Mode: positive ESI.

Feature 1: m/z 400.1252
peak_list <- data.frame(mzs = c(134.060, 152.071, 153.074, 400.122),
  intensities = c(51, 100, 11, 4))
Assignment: Likely formula C17H21NO10 ([M+H]+, ion C17H22NO10+). Retention 2.9 min.
Peak formulas, by exact mass: 400.122 = precursor; 152.071 = C8H10NO2+; 134.060 = C8H8NO+
Possible structures for C17H21NO10 [M+H]+ (probability): CNc1ccccc1C(=O)OC1OC(COC(=O)CC(=O)O)C(O)C(O)C1O (in silico) (14%); other (86%)

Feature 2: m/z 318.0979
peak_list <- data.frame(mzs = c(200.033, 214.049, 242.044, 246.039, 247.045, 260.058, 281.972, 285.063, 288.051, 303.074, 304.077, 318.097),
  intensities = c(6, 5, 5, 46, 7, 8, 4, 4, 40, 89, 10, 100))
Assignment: Likely formula C16H15NO6 ([M+H]+, ion C16H16NO6+). Retention 3.7 min.
Peak formulas, by exact mass: 318.097 = precursor; 303.074 = C15H13NO6+•; 288.051 = C14H10NO6+; 246.039 = C12H8NO5+; 242.044 = C13H8NO4+

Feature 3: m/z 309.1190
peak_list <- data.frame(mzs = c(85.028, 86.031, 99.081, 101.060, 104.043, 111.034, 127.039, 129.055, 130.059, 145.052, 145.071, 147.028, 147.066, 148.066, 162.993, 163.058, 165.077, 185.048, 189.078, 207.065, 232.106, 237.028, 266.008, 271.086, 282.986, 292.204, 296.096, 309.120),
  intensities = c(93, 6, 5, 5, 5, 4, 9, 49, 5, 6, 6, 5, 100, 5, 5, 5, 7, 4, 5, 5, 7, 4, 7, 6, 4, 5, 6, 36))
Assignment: The ion is C12H21O9+. Retention 2.8 min.
Peak formulas, by exact mass: 309.120 = precursor; 207.065 = C11H11O4+; 165.077 = C6H13O5+; 147.066 = C6H11O4+; 147.028 = C5H7O5+; 129.055 = C6H9O3+; 127.039 = C6H7O3+; 101.060 = C5H9O2+; 99.081 = C6H11O+; 85.028 = C4H5O2+
Possible structures (probability): Neohesperidose, CC1OC(OC2C(O)OC(CO)C(O)C2O)C(O)C(O)C1O as [M+H-H2O]+ (30%); OCC1OC(OC2C3COC2C(O)CO3)C(O)C(O)C1O as [M+H]+ (10%); Robinose, CC1OC(OCC2OC(O)C(O)C(O)C2O)C(O)C(O)C1O as [M+H-H2O]+ (7%); other (53%)

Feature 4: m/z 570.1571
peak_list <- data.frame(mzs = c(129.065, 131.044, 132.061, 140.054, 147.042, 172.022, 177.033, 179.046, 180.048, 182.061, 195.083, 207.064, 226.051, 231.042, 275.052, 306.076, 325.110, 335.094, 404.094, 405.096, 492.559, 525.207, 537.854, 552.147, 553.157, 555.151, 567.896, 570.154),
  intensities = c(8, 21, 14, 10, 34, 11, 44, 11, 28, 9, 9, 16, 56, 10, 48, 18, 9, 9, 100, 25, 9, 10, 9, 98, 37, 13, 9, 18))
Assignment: Ion C24H23F2N9O4P+; neutral C24H22F2N9O4P, RDBE 18; structure open. Retention 3.4 min.
Peak formulas, by exact mass: 570.154 = precursor; 553.157 = C24H22F2N9O3P+•; 552.147 = C24H21F2N9O3P+; 132.061 = C6H8F2N+

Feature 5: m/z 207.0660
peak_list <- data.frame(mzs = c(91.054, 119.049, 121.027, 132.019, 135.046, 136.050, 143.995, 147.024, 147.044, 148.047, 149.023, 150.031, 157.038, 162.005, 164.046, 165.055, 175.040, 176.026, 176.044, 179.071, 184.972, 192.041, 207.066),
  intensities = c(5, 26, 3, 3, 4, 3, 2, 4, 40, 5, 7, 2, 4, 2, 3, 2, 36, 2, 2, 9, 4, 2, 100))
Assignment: [M+H-H2O]+ of C11H12O5: Sinapic acid, COc1cc(C=CC(=O)O)cc(OC)c1O, or an isomer much like it. Retention 2.8 min.
Peak formulas, by exact mass: 207.066 = precursor; 179.071 = C10H11O3+; 175.040 = C10H7O3+; 165.055 = C9H9O3+; 149.023 = C8H5O3+; 147.044 = C9H7O2+; 119.049 = C8H7O+; 91.054 = C7H7+
Possible structures for C11H12O5 [M+H-H2O]+ (probability): Sinapic acid, COc1cc(C=CC(=O)O)cc(OC)c1O (40%); other (60%)

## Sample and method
Organism: Citrus sinensis
MS platform: maXis 4G
Study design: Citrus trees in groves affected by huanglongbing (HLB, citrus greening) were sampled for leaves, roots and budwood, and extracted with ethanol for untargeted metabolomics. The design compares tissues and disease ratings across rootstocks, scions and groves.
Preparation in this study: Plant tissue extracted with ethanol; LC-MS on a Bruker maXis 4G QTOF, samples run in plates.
Hlb disease rating: 2
Material: Roots
Strain: Parson Brown
Genotype: rootstock: Sour Orange
Health: Survivor
Study: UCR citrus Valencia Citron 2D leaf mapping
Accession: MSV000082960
